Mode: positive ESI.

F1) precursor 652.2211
652.224 100 C30H38NO15+ (precursor)
400.144 17 C14H26NO12+
502.171 15
366.123 10 C10H24NO13+
264.091 10
384.132 8 C17H22NO9+
382.130 7 C21H20NO6+
348.111 7 C10H22NO12+
247.061 6 C13H11O5+
520.179 6 C25H30NO11+
288.087 5 C15H14NO5+
484.162 4
401.142 4 C18H25O10+
424.146 4 C16H26NO12+
532.186 4
485.154 4
246.082 3 C6H16NO9+
365.101 3 C21H17O6+
-> C30H38NO15+; most likely C30H37NO15 as [M+H]+. No structure assigned. (p = 0.91). Observed at 1.8 min.

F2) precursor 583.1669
433.115 100
195.031 57
451.125 44 C21H23O11+
121.029 43 C7H5O2+
313.071 33 C17H13O6+
415.101 30 C21H19O9+
283.062 27 C16H11O5+
297.059 27 C13H13O8+
331.086 27 C10H19O12+
434.115 22
452.136 18
355.080 17 C19H15O7+
581.185 17
122.034 17
205.052 15
565.148 15
249.041 14 C12H9O6+
279.050 14 C13H11O7+
-> Ion formula C26H31O15+; adduct and structure open. (p = 0.90). Observed at 1.9 min.

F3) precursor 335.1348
195.102 100 C11H15O3+
177.092 58 C11H13O2+
111.081 44 C7H11O+
165.092 41 C10H13O2+
299.114 34 C14H19O7+ (2 H2O lost)
153.094 28
189.041 26 C7H9O6+
85.028 24 C4H5O2+
135.083 23
196.105 21
137.100 17
85.065 16 C5H9O+
149.064 14
281.099 14
249.065 14
97.063 13 C6H9O+
105.019 13 C3H5O4+
259.016 12
-> Ion formula C14H23O9+; adduct and structure open. This ion alone may not settle the call. (p = 0.93). Observed at 2.1 min.

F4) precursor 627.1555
303.052 100 C15H11O7+
304.055 13
465.102 10 C21H21O12+
-> Quercetin 3-O-sophoroside, O=c1c(OC2OC(CO)C(O)C(O)C2OC2OC(CO)C(O)C(O)C2O)c(-c2ccc(O)c(O)c2)oc2cc(O)cc(O)c12 or a close isomer (C27H30O17, [M+H]+). (p = 0.91). Observed at 2.1 min.
Possible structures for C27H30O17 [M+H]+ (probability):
  q-Gal-glu, O=c1c(OC2OC(CO)C(O)C(O)C2O)c(-c2ccc(O)c(O)c2)oc2cc(OC3OC(CO)C(O)C(O)C3O)cc(O)c12: 0.24
  Quercetin 3-gentiobioside, O=c1c(OC2OC(COC3OC(CO)C(O)C(O)C3O)C(O)C(O)C2O)c(-c2ccc(O)c(O)c2)oc2cc(O)cc(O)c12: 0.07
  Quercetin 3-O-sophoroside, O=c1c(OC2OC(CO)C(O)C(O)C2OC2OC(CO)C(O)C(O)C2O)c(-c2ccc(O)c(O)c2)oc2cc(O)cc(O)c12: 0.07
  Quercetin-3,4'-O-di-beta-glucoside, O=c1c(OC2OC(CO)C(O)C(O)C2O)c(-c2ccc(OC3OC(CO)C(O)C(O)C3O)c(O)c2)oc2cc(O)cc(O)c12: 0.04
  Quercetin 3-beta-laminaribioside, O=c1c(OC2OC(CO)C(O)C(OC3OC(CO)C(O)C(O)C3O)C2O)c(-c2ccc(O)c(O)c2)oc2cc(O)cc(O)c12: 0.04
  not listed: 0.54

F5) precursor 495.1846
495.185 100 C22H32NaO11+ (precursor)
289.055 50
311.148 8
290.060 8
229.124 8
207.139 6 C13H19O2+
147.117 5 C11H15+
121.101 4 C9H13+
245.063 3 C8H14NaO7+
247.130 3 C13H20NaO3+
149.098 3
305.109 3 C9H21O11+
287.035 3 C9H12NaO9+
189.127 3 C13H17O+
227.050 2
333.102 2
-> C22H32NaO11+; most likely C22H32O11 as [M+Na]+. No structure assigned. (p = 0.96). Observed at 2.3 min.

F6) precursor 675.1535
675.154 100 C29H32NaO17+ (precursor)
349.129 19 C18H21O7+
329.087 15
347.077 12 C17H15O8+
353.027 10
617.109 6
673.246 4
368.050 4
439.063 4
348.079 3
369.114 3
273.149 3 C17H21O3+
471.099 3
349.066 2
245.118 2 C15H17O3+
137.138 2
473.070 2
369.054 2
-> C29H32NaO17+; most likely C29H32O17 as [M+Na]+. No structure assigned. (p = 0.97). Observed at 3.0 min.
Possible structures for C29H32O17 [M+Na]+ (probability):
  COc1cc(-c2oc3c(OC)c(O)cc(O)c3c(=O)c2OC2OC(COC(=O)CC(C)(O)CC(=O)O)C(O)C(O)C2O)ccc1O: 0.44
  COc1cc(-c2oc3cc(O)c(OC)c(O)c3c(=O)c2OC2OC(COC(=O)CC(C)(O)CC(=O)O)C(O)C(O)C2O)ccc1O (in silico): 0.03
  not listed: 0.53

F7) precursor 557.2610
273.150 100 C17H21O3+
291.161 32 C17H23O4+
435.198 30 C23H31O8+
274.154 22
255.139 20 C17H19O2+
292.164 11
203.107 10 C13H15O2+
135.047 9
436.207 9
417.179 8
133.028 8 C8H5O2+
177.091 7 C11H13O2+
256.145 7
201.095 7
453.213 6 C23H33O9+
171.083 6
199.079 6
418.200 6
-> C27H41O12+; most likely C27H40O12 as [M+H]+. No structure assigned. (p = 0.91). Observed at 3.5 min.

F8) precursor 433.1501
433.152 100 C22H25O9+ (precursor)
403.105 41 C20H19O9+ (C2H6 lost)
418.124 10
404.104 9
345.060 5 C17H13O8+ (C5H12O lost)
346.068 4
388.083 4
385.095 4
373.063 3
360.092 3
314.080 3
299.059 3
357.110 2
183.031 2
375.103 2
317.069 2
347.122 2
165.056 2
-> C22H25O9+; most likely C22H24O9 as [M+H]+. No structure assigned. Likely class: Flavonoids. (p = 0.92). Observed at 5.5 min.
Possible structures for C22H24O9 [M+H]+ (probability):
  COc1c(O)ccc2c(C3OC(CO)C(O)C(O)C3O)c3cc(C)cc(O)c3c(O)c12: 0.13
  Agecorynin C, COc1cc(OC)c(-c2cc(=O)c3c(OC)c(OC)c(OC)c(OC)c3o2)cc1OC: 0.08
  not listed: 0.79

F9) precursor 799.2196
411.106 100
412.111 13
389.124 10 C20H21O8+
-> Ion formula C40H40NaO16+; adduct and structure open. (p = 0.98). Observed at 6.0 min.

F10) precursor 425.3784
425.377 100 C30H49O+ (precursor)
137.134 36 C10H17+
407.366 30 C30H47+ (H2O lost)
257.228 21 C19H29+
95.086 14 C7H11+
109.102 14 C8H13+
179.186 14
275.238 12 C19H31O+
215.179 12 C16H23+
187.152 11
83.085 11 C6H11+
408.378 10
163.151 10
239.182 10
135.117 9 C10H15+
159.113 8
368.889 8
379.066 8
-> Ion formula C30H49O+; adduct and structure open. (p = 0.93). Observed at 10.2 min.

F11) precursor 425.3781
425.380 100 C30H49O+ (precursor)
407.366 24 C30H47+ (H2O lost)
189.163 23 C14H21+
245.227 23 C18H29+
205.195 22 C15H25+
217.199 16
191.178 14 C14H23+
137.133 13 C10H17+
177.165 12 C13H21+
109.100 12 C8H13+
163.148 11 C12H19+
207.175 10 C14H23O+
175.149 10 C13H19+
135.117 10 C10H15+
408.381 10
271.242 8 C20H31+
81.070 8 C6H9+
121.102 8 C9H13+
-> Ion formula C30H49O+; adduct and structure open. (p = 0.99). Observed at 10.9 min.

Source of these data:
Source: Citrus sinensis
Instrument: maXis 4G
Preparation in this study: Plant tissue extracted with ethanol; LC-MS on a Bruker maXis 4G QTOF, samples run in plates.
Strain: Hamlin
Hlb disease rating: 3.5
Health: Sick
Genotype: rootstock: Swingle
Material: Leaf
Project: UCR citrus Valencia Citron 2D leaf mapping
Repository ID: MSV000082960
